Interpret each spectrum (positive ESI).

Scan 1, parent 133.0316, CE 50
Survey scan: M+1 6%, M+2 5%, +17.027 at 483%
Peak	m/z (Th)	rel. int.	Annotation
1	44.979	287	CHS+
2	53.039	102	C4H5+
3	57.033	123	C3H5O+
4	58.037	84
5	58.995	145	C2H3S+
6	61.011	805	C2H5S+
7	85.029	99	C4H5O2+
8	87.026	1000	C4H7S+
9	87.100	212
10	133.032	280	precursor
ID: Ion formula C5H9O2S+; adduct and structure open. Retention 6.0 min.

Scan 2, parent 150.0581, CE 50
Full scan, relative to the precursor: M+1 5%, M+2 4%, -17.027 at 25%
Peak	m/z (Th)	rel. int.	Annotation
1	52.022	62
2	56.049	1000	C3H6N+
3	61.011	828	C2H5S+
4	65.016	74
5	102.055	188	C4H8NO2+
6	104.053	355	C4H10NS+
7	133.032	179	C5H9O2S+
ID: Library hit: Methionine; C5H11NO2S; [M+H]+; CSCCC(N)C(=O)O. Belongs to Organic acids and derivatives / Carboxylic acids and derivatives. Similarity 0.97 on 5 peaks. Retention 6.0 min.

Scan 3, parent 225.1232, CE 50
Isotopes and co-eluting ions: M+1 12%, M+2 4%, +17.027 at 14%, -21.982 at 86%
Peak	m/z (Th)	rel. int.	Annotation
1	84.044	1000	C4H6NO+
2	86.060	517	C4H8NO+
3	86.096	741	C5H12N+
4	98.060	448	C5H8NO+
5	111.056	596	C5H7N2O+
6	168.070	321
7	215.974	310
ID: Ion formula C11H17N2O3+; adduct and structure open. Retention 6.0 min.

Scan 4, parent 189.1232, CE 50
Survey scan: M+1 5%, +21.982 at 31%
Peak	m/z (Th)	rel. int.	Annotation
1	42.926	333
2	72.081	833	C4H10N+
3	86.097	1000	C5H12N+
4	112.892	360
ID: Ion formula C8H17N2O3+; adduct and structure open. Class: Carboxylic acids and derivatives. Retention 6.0 min.

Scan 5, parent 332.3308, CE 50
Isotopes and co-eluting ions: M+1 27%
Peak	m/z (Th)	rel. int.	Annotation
1	57.070	11
2	58.065	417	C3H8N+
3	65.038	12
4	70.929	11
5	86.096	25
6	91.054	1000	C7H7+
7	240.269	239	C16H34N+
8	288.718	10
9	332.331	382	precursor
ID: Ion formula C23H42N+; adduct and structure open. Class: Benzene and substituted derivatives. Retention 6.0 min.

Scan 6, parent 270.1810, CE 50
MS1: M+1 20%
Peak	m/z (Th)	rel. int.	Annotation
1	84.081	563	C5H10N+
2	85.040	254	C3H5N2O+
3	86.096	484	C5H12N+
4	112.076	859	C6H10NO+
5	197.164	297	C11H21N2O+
6	211.144	329	C11H19N2O2+
7	225.160	1000	C12H21N2O2+
ID: Ion formula C13H24N3O3+; adduct and structure open. Class: Carboxylic acids and derivatives. Retention 6.0 min.

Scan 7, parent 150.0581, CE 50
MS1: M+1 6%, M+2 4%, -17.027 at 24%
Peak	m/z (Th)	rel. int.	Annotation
1	56.049	1000	C3H6N+
2	61.011	698	C2H5S+
3	65.972	74
4	87.026	98
5	102.055	141	C4H8NO2+
6	104.053	366	C4H10NS+
7	133.032	322	C5H9O2S+
ID: C5H11NO2S, seen as [M+H]+. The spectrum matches Methionine, CSCCC(N)C(=O)O (MSI level 2). Class: Organic acids and derivatives / Carboxylic acids and derivatives. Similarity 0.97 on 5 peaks. Retention 6.0 min.

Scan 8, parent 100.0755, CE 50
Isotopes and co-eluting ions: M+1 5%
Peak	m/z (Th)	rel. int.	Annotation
1	55.054	27	C4H7+
2	56.049	189	C3H6N+
3	70.065	25	C4H8N+
4	100.076	1000	precursor
ID: Ion formula C5H10NO+; adduct and structure open. Retention 6.0 min.

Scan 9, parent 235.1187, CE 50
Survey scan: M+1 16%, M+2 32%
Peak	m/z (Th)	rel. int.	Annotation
1	58.962	96
2	70.065	294	C4H8N+ pyrrolinium (proline/pyrrolidine immonium)
3	82.053	147
4	110.071	1000	C5H8N3+ histidine immonium
5	235.120	621	precursor
ID: C11H14N4O2, seen as [M+H]+; assigned to Cyclo(his-pro), O=C1C(Cc2cnc[nH]2)N=C(O)C2CCCN12. Class: Carboxylic acids and derivatives. Retention 6.0 min.
Chance of each structure for C11H14N4O2 [M+H]+: Cyclo(his-pro), O=C1C(Cc2cnc[nH]2)N=C(O)C2CCCN12 (96%) | other (4%)

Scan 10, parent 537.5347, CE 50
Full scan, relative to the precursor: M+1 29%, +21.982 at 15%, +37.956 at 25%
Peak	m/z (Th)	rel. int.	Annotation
1	233.140	139
2	281.296	176	C18H37N2+
3	282.279	1000	C18H36NO+
4	289.735	145
5	310.966	158
ID: Ion formula C34H69N2O2+; adduct and structure open. Retention 5.9 min.
Chance of each structure for C34H68N2O2 [M+H]+: N-[2-(hexadecanoylamino)ethyl]hexadecanamide, CCCCCCCCCCCCCCCC(=O)NCCNC(=O)CCCCCCCCCCCCCCC (30%) | 2-hexyl-N-[2-(2-hexyldecanoylamino)ethyl]decanamide, CCCCCCCCC(CCCCCC)C(=O)NCCNC(=O)C(CCCCCC)CCCCCCCC (4%) | other (66%)

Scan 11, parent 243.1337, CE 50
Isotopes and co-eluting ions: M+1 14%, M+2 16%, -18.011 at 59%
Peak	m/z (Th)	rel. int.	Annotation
1	70.065	186	C4H8N+
2	84.044	226	C4H6NO+
3	84.081	596	C5H10N+
4	86.097	492	C5H12N+
5	98.060	712	C5H8NO+
6	98.096	1000	C6H12N+
7	161.912	194
ID: Ion formula C11H19N2O4+; adduct and structure open. Retention 6.0 min.

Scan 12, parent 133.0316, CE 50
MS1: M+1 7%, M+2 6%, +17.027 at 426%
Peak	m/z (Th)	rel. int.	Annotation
1	44.979	385	CHS+
2	58.995	133	C2H3S+
3	61.011	975	C2H5S+
4	85.028	147	C4H5O2+
5	87.026	1000	C4H7S+
6	87.100	255
7	95.049	66
8	133.032	270	precursor
ID: Ion formula C5H9O2S+; adduct and structure open. Retention 6.0 min.

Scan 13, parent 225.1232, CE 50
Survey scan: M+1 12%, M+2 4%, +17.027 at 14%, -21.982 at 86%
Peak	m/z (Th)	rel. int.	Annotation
1	58.065	1000	C3H8N+
2	68.050	540	C4H6N+
3	70.065	844	C4H8N+
4	72.080	593	C4H10N+
5	153.138	828	C9H17N2+
6	177.200	455
7	181.133	821	C10H17N2O+
8	210.130	511
ID: Ion formula C11H17N2O3+; adduct and structure open. Retention 6.0 min.

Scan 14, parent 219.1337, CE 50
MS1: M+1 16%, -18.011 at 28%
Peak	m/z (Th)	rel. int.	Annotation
1	60.045	858	C2H6NO+
2	74.060	1000	C3H8NO+
3	81.981	315
4	86.096	786	C5H12N+
5	212.771	316
ID: C9H19N2O4+; most likely C9H18N2O4 as [M+H]+. No structure assigned. Class: Carboxylic acids and derivatives. Retention 6.0 min.
Chance of each structure for C9H18N2O4 [M+H]+: Serylleucine, CC(C)CC(NC(=O)C(N)CO)C(=O)O (36%) | other (64%)

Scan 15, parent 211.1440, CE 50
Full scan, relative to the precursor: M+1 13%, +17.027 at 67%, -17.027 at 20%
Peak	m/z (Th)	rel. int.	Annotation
1	70.065	729	C4H8N+
2	72.081	107	C4H10N+
3	86.096	107	C5H12N+
4	98.060	1000	C5H8NO+
5	111.055	166	C5H7N2O+
6	113.023	87
7	211.144	150	precursor
ID: Ion formula C11H19N2O2+; adduct and structure open. Class: Carboxylic acids and derivatives. Retention 6.0 min.

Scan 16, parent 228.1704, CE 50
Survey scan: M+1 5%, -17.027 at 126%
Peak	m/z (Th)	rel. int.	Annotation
1	70.065	300	C4H8N+
2	72.081	334	C4H10N+
3	84.081	718	C5H10N+
4	99.092	470	C5H11N2+
5	112.076	531	C6H10NO+
6	127.086	562	C6H11N2O+
7	183.149	312	C10H19N2O+
8	211.144	1000	C11H19N2O2+
ID: Ion formula C11H22N3O2+; adduct and structure open. Retention 6.0 min.

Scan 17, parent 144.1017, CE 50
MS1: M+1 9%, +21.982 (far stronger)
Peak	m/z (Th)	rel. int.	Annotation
1	70.065	550	C4H8N+
2	86.106	91
3	98.060	394	C5H8NO+
4	98.096	1000	C6H12N+
5	144.102	173	precursor
ID: Ion formula C7H14NO2+; adduct and structure open. Class: Carboxylic acids and derivatives. Retention 6.0 min.

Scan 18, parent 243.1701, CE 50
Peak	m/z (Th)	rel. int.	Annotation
1	50.970	120
2	69.070	174	C5H9+
3	84.044	246	C4H6NO+
4	84.081	463	C5H10N+
5	86.097	304	C5H12N+
6	98.060	426	C5H8NO+
7	98.097	1000	C6H12N+
8	124.144	122
9	213.190	145
10	226.253	144
ID: Ion formula C12H23N2O3+; adduct and structure open. Retention 6.0 min.

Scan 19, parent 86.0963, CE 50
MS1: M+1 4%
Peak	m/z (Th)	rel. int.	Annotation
1	41.039	127	C3H5+
2	42.034	25	C2H4N+
3	43.054	142	C3H7+
4	44.049	408	C2H6N+
5	57.057	22
6	58.065	18	C3H8N+
7	69.033	15
8	69.070	162	C5H9+
9	86.096	1000	precursor
ID: Ion formula C5H12N+; adduct and structure open. May be an in-source fragment. Retention 6.0 min.

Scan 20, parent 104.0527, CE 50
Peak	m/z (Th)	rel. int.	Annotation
1	45.034	60
2	56.049	1000	C3H6N+
3	57.034	78
4	58.065	156	C3H8N+
5	61.011	689	C2H5S+
6	87.044	51
7	88.998	52
ID: C4H10NS+; most likely C4H9NS as [M+H]+. No structure assigned. Retention 6.0 min.
Chance of each structure for C4H9NS [M+H]+: CSCCC=N (in silico) (17%) | 1-(methylsulfanylmethyl)aziridine, CSCN1CC1 (10%) | N-(methylsulfanylmethyl)ethenamine, C=CNCSC (5%) | other (68%)

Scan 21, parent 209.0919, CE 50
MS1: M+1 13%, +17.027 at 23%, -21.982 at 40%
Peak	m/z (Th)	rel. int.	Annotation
1	70.065	1000	C4H8N+
2	84.044	434	C4H6NO+
3	107.059	129
4	181.096	224	C9H13N2O2+
ID: Ion formula C10H13N2O3+; adduct and structure open. Class: Carboxylic acids and derivatives. Retention 6.0 min.
Chance of each structure: 1,7-diazatricyclo[7.3.0.03,7]dodecane-2,6,8-trione, O=C1C2CCC(=O)N2C(=O)C2CCCN12 as [M+H]+ (21%) | Cyclo(Pro-Glu), O=C(O)CCC1NC(=O)C2CCCN2C1=O as [M+H-H2O]+ (10%) | PyroGlu-Pro, O=C1CCC(C(=O)N2CCCC2C(=O)O)N1 as [M+H-H2O]+ (6%) | other (63%)

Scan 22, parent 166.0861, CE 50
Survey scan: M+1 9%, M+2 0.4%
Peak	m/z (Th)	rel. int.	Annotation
1	62.049	12
2	70.093	13
3	91.054	19	C7H7+
4	93.070	23	C7H9+
5	103.054	139	C8H7+
6	106.046	14
7	107.049	25	C7H7O+
8	120.081	1000	C8H10N+
9	131.050	20	C9H7O+
ID: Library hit: Phenylalanine; C9H11NO2; [M+H]+; NC(Cc1ccccc1)C(=O)O. No standard was run, so an isomer is possible. Class: Carboxylic acids and derivatives. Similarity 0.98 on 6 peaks. Retention 6.0 min.

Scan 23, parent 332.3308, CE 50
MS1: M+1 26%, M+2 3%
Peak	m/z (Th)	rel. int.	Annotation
1	57.070	15
2	58.065	402	C3H8N+
3	86.097	11
4	91.054	1000	C7H7+
5	240.269	266	C16H34N+
6	332.331	345	precursor
ID: Benzyl-dimethyl-tetradecylammonium, CCCCCCCCCCCCCC[N+](C)(C)Cc1ccccc1 or a close isomer (C23H42N, [M]+). Class: Benzene and substituted derivatives. Retention 6.0 min.
Chance of each structure for C23H42N [M]+: Benzyl-dimethyl-tetradecylammonium, CCCCCCCCCCCCCC[N+](C)(C)Cc1ccccc1 (97%) | other (3%)

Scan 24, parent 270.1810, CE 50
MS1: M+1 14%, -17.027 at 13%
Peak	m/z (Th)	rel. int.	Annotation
1	69.070	257	C5H9+
2	84.081	843	C5H10N+
3	86.096	601	C5H12N+
4	88.990	295
5	96.059	269
6	112.076	1000	C6H10NO+
7	113.108	458	C6H13N2+
8	141.103	562	C7H13N2O+
9	211.144	397	C11H19N2O2+
10	225.160	958	C12H21N2O2+
ID: Ion formula C13H24N3O3+; adduct and structure open. Class: Carboxylic acids and derivatives. Retention 6.0 min.

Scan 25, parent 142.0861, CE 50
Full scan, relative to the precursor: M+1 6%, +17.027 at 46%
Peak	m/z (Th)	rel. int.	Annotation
1	70.065	1000	C4H8N+
2	76.906	141
3	84.974	117
4	96.081	370	C6H10N+
5	142.086	786	precursor
ID: Ion formula C7H12NO2+; adduct and structure open. Retention 6.0 min.

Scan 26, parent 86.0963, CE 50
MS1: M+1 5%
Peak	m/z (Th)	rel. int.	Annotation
1	41.038	134	C3H5+
2	42.034	16
3	43.054	117	C3H7+
4	44.049	448	C2H6N+
5	57.057	30
6	69.033	21
7	69.070	166	C5H9+
8	86.096	1000	precursor
ID: Ion formula C5H12N+; adduct and structure open. May be an in-source fragment. Retention 6.0 min.

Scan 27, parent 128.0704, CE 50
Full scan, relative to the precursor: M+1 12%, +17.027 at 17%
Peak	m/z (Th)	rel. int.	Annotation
1	54.033	189	C3H4N+
2	55.054	318	C4H7+
3	70.065	591	C4H8N+
4	82.065	843	C5H8N+
5	87.087	194
6	100.076	1000	C5H10NO+
7	128.070	490	precursor
ID: Ion formula C6H10NO2+; adduct and structure open. Retention 6.0 min.
Chance of each structure for C6H9NO2 [M+H]+: 5,6,7,7a-tetrahydro-3H-pyrrolo[1,2-c][1,3]oxazol-1-one, O=C1OCN2CCCC12 (21%) | other (79%)

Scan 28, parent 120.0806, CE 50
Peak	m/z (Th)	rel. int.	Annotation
1	42.034	20
2	56.049	113	C3H6N+
3	74.060	142
4	77.038	42	C6H5+
5	91.054	51	C7H7+
6	93.070	112	C7H9+
7	95.049	21
8	102.055	25
9	103.054	536	C8H7+
10	120.081	1000	precursor
ID: Ion formula C8H10N+; adduct and structure open. May be an in-source fragment. Retention 6.0 min.

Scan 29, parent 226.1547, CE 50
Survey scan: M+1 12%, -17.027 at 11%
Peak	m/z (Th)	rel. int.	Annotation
1	70.065	736	C4H8N+
2	115.086	227	C5H11N2O+
3	125.071	855	C6H9N2O+
4	151.021	153
5	209.129	1000	C11H17N2O2+
6	226.156	173	precursor
ID: Ion formula C11H20N3O2+; adduct and structure open. Class: Carboxylic acids and derivatives. Retention 6.0 min.

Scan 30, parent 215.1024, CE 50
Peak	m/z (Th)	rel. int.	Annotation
1	56.049	16
2	70.065	1000	C4H8N+
3	72.081	36
4	116.071	31
5	132.066	42	C5H10NO3+
ID: C9H15N2O4+; most likely C9H14N2O4 as [M+H]+. No structure assigned. Class: Carboxylic acids and derivatives. Retention 6.0 min.

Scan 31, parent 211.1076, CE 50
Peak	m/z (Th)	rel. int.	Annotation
1	70.065	935	C4H8N+
2	72.081	155	C4H10N+
3	84.080	104	C5H10N+
4	86.097	135	C5H12N+
5	98.060	1000	C5H8NO+
6	111.055	165	C5H7N2O+
7	126.055	112	C6H8NO2+
8	169.095	92
9	183.150	102
10	184.805	95
ID: Ion formula C10H15N2O3+; adduct and structure open. Retention 5.9 min.
Chance of each structure for C10H14N2O3 [M+H]+: Cyclic-Pro-hyp, O=C1C2CC(O)CN2C(=O)C2CCCN12 (10%) | other (90%)

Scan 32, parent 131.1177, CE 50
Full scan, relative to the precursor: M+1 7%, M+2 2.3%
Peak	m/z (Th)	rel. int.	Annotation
1	46.029	291	CH4NO+
2	47.021	119
3	58.029	374	C2H4NO+
4	69.070	477	C5H9+
5	72.081	201	C4H10N+
6	85.084	224
7	86.096	1000	C5H12N+
8	103.055	350
9	114.091	727	C6H12NO+
10	131.118	397	precursor
ID: C6H15N2O+; most likely C6H14N2O as [M+H]+. No structure assigned. Class: Carboxylic acids and derivatives. Retention 6.0 min.
Chance of each structure for C6H14N2O [M+H]+: N-(5-aminopentyl)formamide, NCCCCCNC=O (45%) | other (55%)

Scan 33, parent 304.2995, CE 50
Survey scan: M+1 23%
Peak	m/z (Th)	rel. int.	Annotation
1	50.031	23
2	58.065	359	C3H8N+
3	91.054	1000	C7H7+
4	101.877	17
5	187.010	18
6	212.237	216	C14H30N+
7	304.300	280	precursor
ID: Benzododecinium, CCCCCCCCCCCC[N+](C)(C)Cc1ccccc1 or a close isomer (C21H38N, [M]+). Class: Benzene and substituted derivatives. Retention 6.0 min.
Chance of each structure for C21H38N [M]+: Benzododecinium, CCCCCCCCCCCC[N+](C)(C)Cc1ccccc1 (97%) | other (3%)

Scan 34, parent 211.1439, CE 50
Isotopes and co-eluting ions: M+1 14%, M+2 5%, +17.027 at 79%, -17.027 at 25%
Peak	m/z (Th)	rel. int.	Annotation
1	70.065	962	C4H8N+
2	72.081	224	C4H10N+
3	86.097	257	C5H12N+
4	98.060	1000	C5H8NO+
5	111.055	157	C5H7N2O+
6	126.054	108	C6H8NO2+
7	158.046	100
8	211.145	111	precursor
ID: Ion formula C11H19N2O2+; adduct and structure open. Class: Carboxylic acids and derivatives. Retention 6.0 min.

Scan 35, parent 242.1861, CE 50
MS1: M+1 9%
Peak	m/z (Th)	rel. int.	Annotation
1	72.081	192	C4H10N+
2	84.081	893	C5H10N+
3	85.040	326	C3H5N2O+
4	86.096	627	C5H12N+
5	112.076	279	C6H10NO+
6	113.107	308	C6H13N2+
7	129.102	193	C6H13N2O+
8	141.102	472	C7H13N2O+
9	197.165	274	C11H21N2O+
10	225.159	1000	C12H21N2O2+
ID: C12H24N3O2+; most likely C12H23N3O2 as [M+H]+. No structure assigned. Retention 6.0 min.
Chance of each structure for C12H23N3O2 [M+H]+: 3-(4-aminobutyl)-6-(2-methylpropyl)piperazine-2,5-dione, CC(C)CC1NC(=O)C(CCCCN)NC1=O (23%) | 3-(4-aminobutyl)-6-[(2S)-butan-2-yl]piperazine-2,5-dione, CCC(C)C1NC(=O)C(CCCCN)NC1=O (in silico) (10%) | other (67%)

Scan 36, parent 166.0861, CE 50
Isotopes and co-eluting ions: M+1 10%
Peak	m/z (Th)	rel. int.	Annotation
1	61.001	11
2	61.091	12
3	79.054	26	C6H7+
4	93.070	43	C7H9+
5	103.054	161	C8H7+
6	107.050	20	C7H7O+
7	120.081	1000	C8H10N+
8	131.049	16	C9H7O+
ID: [M+H]+, C9H11NO2, NC(Cc1ccccc1)C(=O)O, Phenylalanine [level 2] Stereochemistry is not determined. Belongs to Organic acids and derivatives > Carboxylic acids and derivatives. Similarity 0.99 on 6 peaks. Retention 6.0 min.

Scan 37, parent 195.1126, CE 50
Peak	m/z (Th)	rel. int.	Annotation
1	70.065	1000	C4H8N+
2	85.940	333
3	91.931	353
4	98.060	859	C5H8NO+
5	195.113	958	precursor
ID: Ion formula C10H15N2O2+; adduct and structure open. Class: Carboxylic acids and derivatives. Retention 6.0 min.

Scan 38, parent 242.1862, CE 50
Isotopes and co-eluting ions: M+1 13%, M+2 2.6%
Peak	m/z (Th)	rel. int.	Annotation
1	50.924	185
2	84.081	756	C5H10N+
3	85.040	532	C3H5N2O+
4	86.096	673	C5H12N+
5	112.076	194	C6H10NO+
6	141.103	513	C7H13N2O+
7	152.143	261	C10H18N+
8	197.165	308	C11H21N2O+
9	225.159	1000	C12H21N2O2+
10	242.186	223	precursor
ID: C12H24N3O2+; most likely C12H23N3O2 as [M+H]+. No structure assigned. Retention 6.0 min.
Chance of each structure for C12H23N3O2 [M+H]+: 3-(4-aminobutyl)-6-(2-methylpropyl)piperazine-2,5-dione, CC(C)CC1NC(=O)C(CCCCN)NC1=O (34%) | 3-(4-aminobutyl)-6-[(2S)-butan-2-yl]piperazine-2,5-dione, CCC(C)C1NC(=O)C(CCCCN)NC1=O (in silico) (12%) | other (54%)

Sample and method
Species: Escherichia coli
Acquired on: Thermo Orbitrap Exploris 240
Sample metadata: strain: clinical isolate; time: 4 h; dose: 4x MIC; material: culture supernatant
Title: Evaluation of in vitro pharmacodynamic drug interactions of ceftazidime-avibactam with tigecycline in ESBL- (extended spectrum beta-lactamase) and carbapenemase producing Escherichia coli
